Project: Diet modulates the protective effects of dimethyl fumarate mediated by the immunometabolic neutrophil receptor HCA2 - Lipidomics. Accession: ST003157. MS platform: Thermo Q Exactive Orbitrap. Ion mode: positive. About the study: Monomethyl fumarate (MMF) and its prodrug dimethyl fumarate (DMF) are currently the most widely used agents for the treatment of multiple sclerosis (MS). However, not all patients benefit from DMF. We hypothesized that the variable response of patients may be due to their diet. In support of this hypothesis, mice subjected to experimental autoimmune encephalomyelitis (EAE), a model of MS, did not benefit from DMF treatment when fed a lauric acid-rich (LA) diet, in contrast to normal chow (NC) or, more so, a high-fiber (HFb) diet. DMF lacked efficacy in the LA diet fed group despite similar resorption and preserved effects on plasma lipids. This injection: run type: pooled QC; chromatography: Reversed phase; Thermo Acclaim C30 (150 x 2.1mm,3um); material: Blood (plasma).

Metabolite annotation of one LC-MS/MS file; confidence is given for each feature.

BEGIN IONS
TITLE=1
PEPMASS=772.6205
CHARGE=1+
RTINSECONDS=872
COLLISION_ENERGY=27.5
53.9225 37
91.9512 204
184.0740 999 C5H15NO4P+
224.2778 47
361.2014 50
END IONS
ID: ether phosphatidylcholine; PC O-36:2; C44H86NO7P; [M+H]+. Sum composition; the individual chains are not resolved.

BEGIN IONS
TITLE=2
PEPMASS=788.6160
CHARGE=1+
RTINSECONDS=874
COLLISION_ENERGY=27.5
86.0967 37
184.0739 999 C5H15NO4P+
END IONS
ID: Likely formula C44H86NO8P ([M+H]+, ion C44H87NO8P+). Class: Glycerophospholipids. Estimated probability 0.99.

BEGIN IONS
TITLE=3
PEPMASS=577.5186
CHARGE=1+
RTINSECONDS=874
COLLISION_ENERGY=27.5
57.0704 759 C4H9+
67.0546 351 C5H7+
69.0702 492 C5H9+
71.0858 724 C5H11+
81.0701 699 C6H9+
83.0858 747 C6H11+
85.1014 437 C6H13+
95.0858 999 C7H11+
97.1015 508 C7H13+
109.1016 579 C8H13+
121.1017 268 C9H13+
123.1172 292 C9H15+
135.1171 274 C10H15+
577.5203 816 C37H69O4+ (precursor)
END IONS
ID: Best ion formula, uncertain: C37H69O4+.

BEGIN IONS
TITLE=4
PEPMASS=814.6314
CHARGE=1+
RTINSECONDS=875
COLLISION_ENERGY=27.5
86.0968 32
91.9485 20
184.0740 999 C5H15NO4P+
185.0778 78
END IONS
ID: Fragments are those of a phosphatidylcholine. Mass fits PC 38:2, C46H88NO8P, as [M+H]+.

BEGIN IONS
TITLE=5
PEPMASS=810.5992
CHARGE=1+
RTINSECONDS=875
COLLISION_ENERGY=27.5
60.0813 23
79.1067 21
86.0967 57 C5H12N+
91.9535 68
146.9821 118 C2H5NaO4P+
184.0740 999
217.1900 20
605.5555 26
627.5313 78
802.5570 24
END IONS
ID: The ion is C44H86NNaO8P+. Estimated probability 0.95.

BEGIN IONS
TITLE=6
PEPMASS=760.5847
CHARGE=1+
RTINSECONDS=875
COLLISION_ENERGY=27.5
86.0968 35
91.9483 30
91.9542 32
184.0739 999 C5H15NO4P+
185.0776 21
END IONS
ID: [M+H]+ of PC 34:1, C42H82NO8P (rule-based lipid annotation).

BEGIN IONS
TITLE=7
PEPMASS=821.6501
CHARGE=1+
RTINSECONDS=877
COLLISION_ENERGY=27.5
70.9536 71
72.0915 37
75.9676 37
86.0968 330 C5H12N+
91.9522 186
145.8968 46
146.9821 244 C2H5NaO4P+
184.0747 51
638.5888 999
762.5765 320 C43H82NNaO6P+ (C3H9N lost)
END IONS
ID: Lipid SM 41:2;O2 (C46H91N2O6P, [M+Na]+); chains and positions are not fixed. Estimated probability 0.97.

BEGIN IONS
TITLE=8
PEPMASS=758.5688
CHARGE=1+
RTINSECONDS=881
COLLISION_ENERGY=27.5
86.0968 31
91.9516 55
184.0739 999 C5H15NO4P+
END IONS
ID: Lipid: PC 34:2 (C42H80NO8P, [M+H]+).

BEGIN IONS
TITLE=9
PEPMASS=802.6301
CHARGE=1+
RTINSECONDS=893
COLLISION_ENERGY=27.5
91.9498 92
92.8661 21
97.0271 23
120.9664 36
184.0740 999 C5H15NO4P+
280.0818 25
378.3753 24
594.0128 29
END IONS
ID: [M+H]+ of PC 37:1, C45H88NO8P (rule-based lipid annotation).

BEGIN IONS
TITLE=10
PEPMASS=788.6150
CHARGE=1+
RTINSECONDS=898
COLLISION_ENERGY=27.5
86.0966 38
184.0739 999 C5H15NO4P+
185.0774 103
END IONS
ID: Likely formula C44H86NO8P ([M+H]+, ion C44H87NO8P+). Estimated probability 0.99.

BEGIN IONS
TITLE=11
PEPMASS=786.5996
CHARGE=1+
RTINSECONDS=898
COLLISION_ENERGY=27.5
86.0967 27
91.9520 34
184.0739 999 C5H15NO4P+
END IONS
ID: The ion is C44H85NO8P+. Estimated probability 1.00.

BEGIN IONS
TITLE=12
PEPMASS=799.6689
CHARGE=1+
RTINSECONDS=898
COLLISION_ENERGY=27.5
86.0966 40 C5H12N+
91.9541 44
184.0739 999 C5H15NO4P+
END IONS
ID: Lipid: SM 41:2;O2 (C46H91N2O6P, [M+H]+).
